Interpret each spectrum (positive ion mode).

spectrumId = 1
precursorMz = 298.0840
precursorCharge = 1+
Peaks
159.046 → 7 C7H11O2S+ (loss of C5H5N3O2)
166.047 → 3
178.004 → 6 C7H4N3OS+ (loss of C5H12O3)
190.006 → 5
191.032 → 15 C10H7O4+ (loss of C2H9N3S)
191.069 → 10 C11H11O3+ (loss of CH5N3OS)
206.001 → 73
207.009 → 100 C10H7O3S+ (loss of C2H9N3O)
208.015 → 67 C8H6N3O2S+ (loss of C4H10O2)
209.021 → 5
210.014 → 2
222.034 → 4
223.059 → 5
238.028 → 47 C9H8N3O3S+ (loss of C3H8O)
239.035 → 74 C11H11O4S+ (loss of CH5N3)
240.041 → 29
241.042 → 6
$$$$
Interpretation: Likely formula C12H15N3O4S ([M+H]+, ion C12H16N3O4S+). Likely class: Benzimidazoles. Estimated probability 0.98. RT = 2.3 min.
Structure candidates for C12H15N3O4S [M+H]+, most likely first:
COC(=O)Nc1nc2ccc(S(=O)CC(C)O)cc2[nH]1 (in silico), p=15%
COC(=O)Nc1nc2ccc(S(=O)CCCO)cc2[nH]1 (in silico), p=5%
Albendazole Sulfone, CCCS(=O)(=O)c1ccc2nc(NC(=O)OC)[nH]c2c1, p=4%
none of these, p=76%

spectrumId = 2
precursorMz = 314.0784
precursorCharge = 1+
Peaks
159.042 → 6
160.048 → 3 C8H6N3O+ (loss of C4H10O4S)
186.040 → 7
191.032 → 42 C10H7O4+ (loss of C2H9N3OS)
192.033 → 3
221.996 → 8
223.058 → 7 C11H11O5+ (loss of CH5N3S)
224.012 → 13 C8H6N3O3S+ (loss of C4H10O2)
238.027 → 53
239.029 → 6
256.038 → 2 C9H10N3O4S+ (loss of C3H6O)
264.041 → 4
282.052 → 100 C11H12N3O4S+ (loss of CH4O)
283.056 → 15
284.052 → 4
314.077 → 17 C12H16N3O5S+ precursor
$$$$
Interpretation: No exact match. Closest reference: Albendazole Sulfone, CCCS(=O)(=O)c1ccc2[nH]c(NC(=O)OC)nc2c1 ([M+H]+ 298.0856), shifted by +15.9949 (+O). (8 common, 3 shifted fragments) So [M+H]+ of C12H15N3O5S. Treat the relationship as a lead only. RT = 2.7 min

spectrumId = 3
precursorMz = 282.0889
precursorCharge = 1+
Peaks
159.042 → 7 C10H7O2+ (loss of C2H9N3OS)
160.049 → 2 C8H6N3O+ (loss of C4H10O2S)
190.006 → 7
191.014 → 8 C10H7O2S+ (loss of C2H9N3O)
191.067 → 7
207.008 → 24
208.017 → 100 C8H6N3O2S+ (loss of C4H10O)
209.019 → 11
210.013 → 5
222.031 → 5 C9H8N3O2S+ (loss of C3H8O)
223.042 → 3 C11H11O3S+ (loss of CH5N3)
239.034 → 11
240.042 → 26 C9H10N3O3S+ (loss of C3H6)
241.043 → 3
$$$$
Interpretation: [M+H]+ of Albendazole oxide (C12H15N3O3S); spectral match. CCCS(=O)c1ccc2[nH]c(NC(=O)OC)nc2c1. (Benzimidazoles). RT = 3.0 min

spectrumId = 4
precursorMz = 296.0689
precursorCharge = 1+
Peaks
159.043 → 5 C10H7O2+ (loss of C2H7N3O2S)
175.038 → 2 C10H7O3+ (loss of C2H7N3OS)
191.033 → 36 C10H7O4+ (loss of C2H7N3S)
223.053 → 3 C10H11N2O2S+ (loss of C2H3NO2)
224.010 → 18 C8H6N3O3S+ (loss of C4H8O)
264.043 → 100 C11H10N3O3S+ (loss of CH4O)
265.047 → 12
266.056 → 23 C11H12N3O3S+ (loss of CH2O)
296.071 → 3 C12H14N3O4S+ precursor
$$$$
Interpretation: Level 3: related to the [M+H]+ ion of Albendazole Sulfone, CCCS(=O)(=O)c1ccc2[nH]c(NC(=O)OC)nc2c1, with -H2 (-2.0157 Da). (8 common, 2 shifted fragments) That gives C12H13N3O4S ([M+H]+). Suggests two fewer hydrogens (one more ring or double bond). The link is tentative. RT = 3.4 min

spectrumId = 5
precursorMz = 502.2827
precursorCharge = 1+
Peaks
121.099 → 10
126.020 → 40 C2H8NO3S+
133.100 → 14 C10H13+
145.100 → 15 C11H13+
147.116 → 11 C11H15+
157.101 → 12 C12H13+
159.116 → 28 C12H15+
161.131 → 24 C12H17+
173.132 → 19 C13H17+
185.131 → 27 C14H17+
197.131 → 13 C15H17+
199.146 → 44 C15H19+
213.127 → 16 C15H17O+
213.163 → 17 C16H21+
215.141 → 11 C15H19O+
241.158 → 16
274.109 → 11
279.211 → 24 C18H31S+
281.225 → 74
282.228 → 21
299.237 → 13
305.224 → 34 C23H29+ (loss of C2H15NO7S)
323.234 → 94 C23H31O+ (loss of C2H13NO6S)
324.237 → 23
341.249 → 11
448.249 → 100 C25H38NO4S+ (loss of 3 H2O)
449.253 → 22
466.259 → 12 C25H40NO5S+ (loss of 2 H2O)
$$$$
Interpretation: C25H43NO7S, [M+H]+, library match (level 2). SMILES CC(CC(=O)NCCS(=O)(=O)O)C1CCC2C3C(O)CC4CC(O)CCC4(C)C3CC(O)C12C. RT = 3.4 min

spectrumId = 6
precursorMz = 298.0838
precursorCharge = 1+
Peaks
159.041 → 5
191.031 → 47
192.035 → 4
223.058 → 7
224.012 → 58 C8H6N3O3S+ (loss of C4H10O)
225.014 → 6
226.011 → 2
256.037 → 5 C9H10N3O4S+ (loss of C3H6)
266.057 → 100 C11H12N3O3S+ (loss of CH4O)
267.061 → 13
268.054 → 5
298.083 → 12 C12H16N3O4S+ precursor
$$$$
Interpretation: Albendazole Sulfone, C12H15N3O4S, [M+H]+, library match (level 2). SMILES CCCS(=O)(=O)c1ccc2[nH]c(NC(=O)OC)nc2c1. Compound class: Benzimidazoles. RT = 3.4 min

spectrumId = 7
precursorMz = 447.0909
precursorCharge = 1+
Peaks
105.006 → 2
105.032 → 22 C7H5O+
107.084 → 2
126.022 → 3
145.100 → 2
159.113 → 2
173.134 → 3
174.091 → 11
185.132 → 3
199.147 → 12
201.165 → 3
213.168 → 2
225.163 → 3
271.059 → 100 C15H11O5+ (loss of C6H8O6)
272.064 → 13
273.059 → 4
281.222 → 3
323.219 → 3
$$$$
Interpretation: The ion is C21H19O11+. Likely class: Flavonoids. Estimated probability 1.00. RT = 3.5 min

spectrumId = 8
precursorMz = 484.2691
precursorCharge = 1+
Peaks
121.102 → 19 C9H13+
126.020 → 35 C2H8NO3S+
133.099 → 27 C10H13+
135.116 → 27 C10H15+
145.098 → 24
159.115 → 54 C12H15+
161.131 → 38 C12H17+
171.119 → 18 C10H19S+
173.133 → 25
185.130 → 43 C14H17+
187.141 → 22
199.148 → 99 C15H19+
201.158 → 27
213.129 → 23 C12H21OS+
213.161 → 44 C16H21+
239.177 → 20 C18H23+
241.156 → 27 C17H21O+
253.193 → 21 C19H25+
279.210 → 40 C18H31S+
281.227 → 97
286.111 → 20 C13H20NO4S+ (loss of C12H22O2)
300.113 → 18
305.224 → 38 C23H29+ (loss of C2H13NO6S)
323.235 → 100
324.234 → 22
448.245 → 54 C25H38NO4S+ (loss of 2 H2O)
449.247 → 20
450.237 → 20
$$$$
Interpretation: The ion is C25H42NO6S+. Likely class: Steroids and steroid derivatives. Estimated probability 1.00. RT = 3.5 min

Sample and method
Source given for the study: animalia
Acquired on: maXis
Preparation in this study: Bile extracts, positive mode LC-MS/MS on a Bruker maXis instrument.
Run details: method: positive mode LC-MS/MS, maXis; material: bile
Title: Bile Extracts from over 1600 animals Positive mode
